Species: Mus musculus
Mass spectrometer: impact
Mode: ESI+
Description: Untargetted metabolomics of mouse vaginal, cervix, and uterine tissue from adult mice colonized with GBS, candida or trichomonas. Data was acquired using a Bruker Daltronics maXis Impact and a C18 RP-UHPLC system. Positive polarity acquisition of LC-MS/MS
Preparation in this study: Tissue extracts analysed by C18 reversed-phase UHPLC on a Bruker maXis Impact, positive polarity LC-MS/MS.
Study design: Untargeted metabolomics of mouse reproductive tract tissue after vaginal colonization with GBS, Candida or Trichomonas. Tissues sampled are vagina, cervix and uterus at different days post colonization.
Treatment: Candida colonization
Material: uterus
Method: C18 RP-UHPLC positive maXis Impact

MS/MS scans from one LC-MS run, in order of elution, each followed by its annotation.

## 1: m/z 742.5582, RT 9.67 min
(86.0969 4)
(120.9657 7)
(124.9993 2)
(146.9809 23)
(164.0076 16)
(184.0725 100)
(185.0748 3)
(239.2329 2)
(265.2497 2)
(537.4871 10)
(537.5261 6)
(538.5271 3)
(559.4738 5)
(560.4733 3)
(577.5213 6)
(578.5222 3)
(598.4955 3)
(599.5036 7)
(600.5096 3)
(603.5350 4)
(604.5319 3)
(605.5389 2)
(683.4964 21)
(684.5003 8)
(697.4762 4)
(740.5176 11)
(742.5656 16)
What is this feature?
Unassigned.

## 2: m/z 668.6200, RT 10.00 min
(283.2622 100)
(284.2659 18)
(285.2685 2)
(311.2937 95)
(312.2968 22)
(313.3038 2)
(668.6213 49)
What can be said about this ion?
Tentative composition C41H82NO5+.
Annotated peaks: 668.6213 = C41H82NO5+ (precursor); 311.2937 = C20H39O2+; 283.2622 = C18H35O2+

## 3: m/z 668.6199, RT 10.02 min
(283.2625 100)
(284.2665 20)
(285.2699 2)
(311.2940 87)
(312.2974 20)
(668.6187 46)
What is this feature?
Tentative composition C41H82NO5+.
Annotated peaks: 668.6187 = C41H82NO5+ (precursor); 311.2940 = C20H39O2+; 283.2625 = C18H35O2+

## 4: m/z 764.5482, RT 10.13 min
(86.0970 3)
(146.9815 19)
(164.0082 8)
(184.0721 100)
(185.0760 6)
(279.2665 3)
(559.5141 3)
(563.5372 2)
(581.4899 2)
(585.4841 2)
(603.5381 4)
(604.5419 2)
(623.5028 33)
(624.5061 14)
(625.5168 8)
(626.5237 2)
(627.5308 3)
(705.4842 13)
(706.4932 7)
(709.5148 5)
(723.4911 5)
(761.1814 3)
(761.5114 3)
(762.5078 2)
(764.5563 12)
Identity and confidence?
No confident match or formula.

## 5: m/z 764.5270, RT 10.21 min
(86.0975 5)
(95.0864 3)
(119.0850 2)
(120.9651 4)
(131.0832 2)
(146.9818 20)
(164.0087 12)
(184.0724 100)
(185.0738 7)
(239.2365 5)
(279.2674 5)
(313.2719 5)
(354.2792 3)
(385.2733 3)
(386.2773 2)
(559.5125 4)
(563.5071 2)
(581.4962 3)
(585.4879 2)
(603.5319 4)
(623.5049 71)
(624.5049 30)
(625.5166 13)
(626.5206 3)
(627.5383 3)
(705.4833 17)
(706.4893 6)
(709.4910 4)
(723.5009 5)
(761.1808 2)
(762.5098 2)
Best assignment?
Composition C43H75NO8P+; not identified further. Likely class: Glycerophospholipids.
Annotated peaks: 705.4833 = C41H70O7P+ (C2H5NO lost); 625.5166 = C41H69O4+; 623.5049 = C41H67O4+; 279.2674 = C19H35O+; 239.2365 = C16H31O+

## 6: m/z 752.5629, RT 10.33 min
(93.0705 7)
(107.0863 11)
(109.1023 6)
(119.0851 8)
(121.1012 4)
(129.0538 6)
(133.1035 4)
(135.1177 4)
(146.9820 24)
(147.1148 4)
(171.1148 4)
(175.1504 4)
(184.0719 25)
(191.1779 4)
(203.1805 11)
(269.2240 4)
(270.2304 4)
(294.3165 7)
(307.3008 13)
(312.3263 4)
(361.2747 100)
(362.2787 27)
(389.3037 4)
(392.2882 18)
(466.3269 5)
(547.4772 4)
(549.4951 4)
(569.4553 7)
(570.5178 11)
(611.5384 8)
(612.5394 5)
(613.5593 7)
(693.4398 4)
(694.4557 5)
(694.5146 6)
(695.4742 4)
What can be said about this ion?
Composition C43H79NO7P+; not identified further. Likely class: Glycerophospholipids.
Annotated peaks: 694.5146 = C40H73NO6P+ (C3H6O lost); 613.5593 = C41H73O3+; 611.5384 = C41H71O3+; 389.3037 = C25H41O3+; 361.2747 = C23H37O3+; 307.3008 = C21H39O+; 294.3165 = C20H40N+; 203.1805 = C15H23+; 129.0538 = C6H9O3+; 119.0851 = C9H11+; 107.0863 = C8H11+; 93.0705 = C7H9+

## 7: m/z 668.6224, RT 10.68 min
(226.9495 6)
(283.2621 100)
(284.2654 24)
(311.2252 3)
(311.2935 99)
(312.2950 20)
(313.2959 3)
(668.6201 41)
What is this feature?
Tentative composition C41H82NO5+.
Annotated peaks: 668.6201 = C41H82NO5+ (precursor); 311.2935 = C20H39O2+; 283.2621 = C18H35O2+

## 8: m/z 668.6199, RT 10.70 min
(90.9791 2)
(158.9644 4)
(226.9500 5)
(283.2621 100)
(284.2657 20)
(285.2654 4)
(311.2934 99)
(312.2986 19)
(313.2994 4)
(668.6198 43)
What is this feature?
Tentative composition C41H82NO5+.
Annotated peaks: 668.6198 = C41H82NO5+ (precursor); 311.2934 = C20H39O2+; 283.2621 = C18H35O2+
